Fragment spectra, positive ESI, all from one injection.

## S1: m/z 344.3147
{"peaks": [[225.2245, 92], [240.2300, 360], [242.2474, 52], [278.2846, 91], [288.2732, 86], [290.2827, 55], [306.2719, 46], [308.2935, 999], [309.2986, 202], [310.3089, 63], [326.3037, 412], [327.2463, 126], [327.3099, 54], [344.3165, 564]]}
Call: Likely formula C20H41NO3 ([M+H]+, ion C20H42NO3+). Retention 5.5 min.

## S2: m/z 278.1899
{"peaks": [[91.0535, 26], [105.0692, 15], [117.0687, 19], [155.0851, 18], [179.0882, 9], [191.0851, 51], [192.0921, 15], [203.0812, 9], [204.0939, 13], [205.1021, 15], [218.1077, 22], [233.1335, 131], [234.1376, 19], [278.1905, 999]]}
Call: The ion is C20H24N+. Likely class: Dibenzocycloheptenes. Retention 4.2 min.

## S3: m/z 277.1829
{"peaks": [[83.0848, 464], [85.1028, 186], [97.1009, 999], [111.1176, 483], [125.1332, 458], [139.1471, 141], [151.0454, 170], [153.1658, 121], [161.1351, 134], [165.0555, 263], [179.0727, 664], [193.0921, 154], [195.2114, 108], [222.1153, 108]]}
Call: The ion is C14H29O3S+. Retention 4.7 min.

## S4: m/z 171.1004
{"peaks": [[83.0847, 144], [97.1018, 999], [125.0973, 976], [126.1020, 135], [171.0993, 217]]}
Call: The ion is C9H15O3+. Retention 3.1 min.

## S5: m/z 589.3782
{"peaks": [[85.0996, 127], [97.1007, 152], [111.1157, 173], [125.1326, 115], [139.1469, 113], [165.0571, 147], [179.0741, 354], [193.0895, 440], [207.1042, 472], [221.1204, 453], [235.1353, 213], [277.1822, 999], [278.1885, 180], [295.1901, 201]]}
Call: The ion is C28H61O8S2+. Retention 4.8 min.

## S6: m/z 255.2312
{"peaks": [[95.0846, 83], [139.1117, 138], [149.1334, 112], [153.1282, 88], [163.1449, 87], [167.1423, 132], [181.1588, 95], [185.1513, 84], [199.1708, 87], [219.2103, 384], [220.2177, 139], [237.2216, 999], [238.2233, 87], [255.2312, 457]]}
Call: The ion is C16H31O2+. Retention 6.0 min.

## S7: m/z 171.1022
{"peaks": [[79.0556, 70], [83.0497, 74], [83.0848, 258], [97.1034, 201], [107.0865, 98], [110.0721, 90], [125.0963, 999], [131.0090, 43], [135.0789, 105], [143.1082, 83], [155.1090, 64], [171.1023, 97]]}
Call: The ion is C9H15O3+. Retention 3.1 min.

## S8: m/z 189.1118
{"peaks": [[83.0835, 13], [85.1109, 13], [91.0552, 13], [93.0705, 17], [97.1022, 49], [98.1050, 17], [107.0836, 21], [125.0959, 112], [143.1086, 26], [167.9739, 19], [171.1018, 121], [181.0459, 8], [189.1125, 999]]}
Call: Neutral formula C9H16O4 ([M+H]+); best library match Azelaic acid, SMILES O=C(O)CCCCCCCC(=O)O. (Lipids and lipid-like molecules / Fatty Acyls). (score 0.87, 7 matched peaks). Retention 3.1 min.

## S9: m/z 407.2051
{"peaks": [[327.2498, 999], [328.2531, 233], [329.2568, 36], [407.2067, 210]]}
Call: Likely formula C17H36O7S ([M+Na]+, ion C17H36NaO7S+). Likely class: Organic sulfuric acids and derivatives. Retention 5.4 min.
Chance of each structure for C17H36O7S [M+Na]+: 2-[2-(2-undecoxyethoxy)ethoxy]ethyl hydrogen sulfate, CCCCCCCCCCCOCCOCCOCCOS(=O)(=O)O 46%; other 54%

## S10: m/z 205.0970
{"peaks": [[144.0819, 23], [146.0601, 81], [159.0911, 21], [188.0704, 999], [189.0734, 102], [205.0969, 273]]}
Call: The ion is C11H13N2O2+. Likely class: Indoles and derivatives. Retention 1.4 min.

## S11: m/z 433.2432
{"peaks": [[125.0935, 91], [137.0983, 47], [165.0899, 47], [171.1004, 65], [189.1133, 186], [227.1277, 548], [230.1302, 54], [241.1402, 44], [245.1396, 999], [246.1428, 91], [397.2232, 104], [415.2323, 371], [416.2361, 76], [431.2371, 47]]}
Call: Ion formula probably C21H37O9+. Retention 4.3 min.

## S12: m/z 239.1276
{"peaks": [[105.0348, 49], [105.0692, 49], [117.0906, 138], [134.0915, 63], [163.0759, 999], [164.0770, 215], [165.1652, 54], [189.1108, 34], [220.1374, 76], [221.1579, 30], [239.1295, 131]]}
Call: Likely formula C13H18O4 ([M+H]+, ion C13H19O4+). Likely class: Benzene and substituted derivatives. Retention 4.1 min.
Chance of each structure for C13H18O4 [M+H]+: 1-(2-hydroxypropoxy)propan-2-yl benzoate, CC(O)COCC(C)OC(=O)c1ccccc1 30%; 3-(3-hydroxypropoxy)propyl benzoate, O=C(OCCCOCCCO)c1ccccc1 12%; 2-(2-hydroxypropoxy)propyl benzoate, CC(O)COC(C)COC(=O)c1ccccc1 6%; 1-(1-hydroxypropan-2-yloxy)propan-2-yl benzoate, CC(CO)OCC(C)OC(=O)c1ccccc1 6%; 2-(1-hydroxypropan-2-yloxy)propyl benzoate, CC(CO)OC(C)COC(=O)c1ccccc1 3%; other 43%

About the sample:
Organism or sample type: Homo sapiens
Mass spectrometer: maXis
Study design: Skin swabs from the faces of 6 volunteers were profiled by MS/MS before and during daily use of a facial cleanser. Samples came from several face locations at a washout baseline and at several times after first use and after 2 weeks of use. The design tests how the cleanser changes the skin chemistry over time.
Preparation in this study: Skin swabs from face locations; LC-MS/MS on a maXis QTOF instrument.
Treatment: Colgate facial cleanser
Time: day 14, 4 hours after use
Material: facial skin swab
Project: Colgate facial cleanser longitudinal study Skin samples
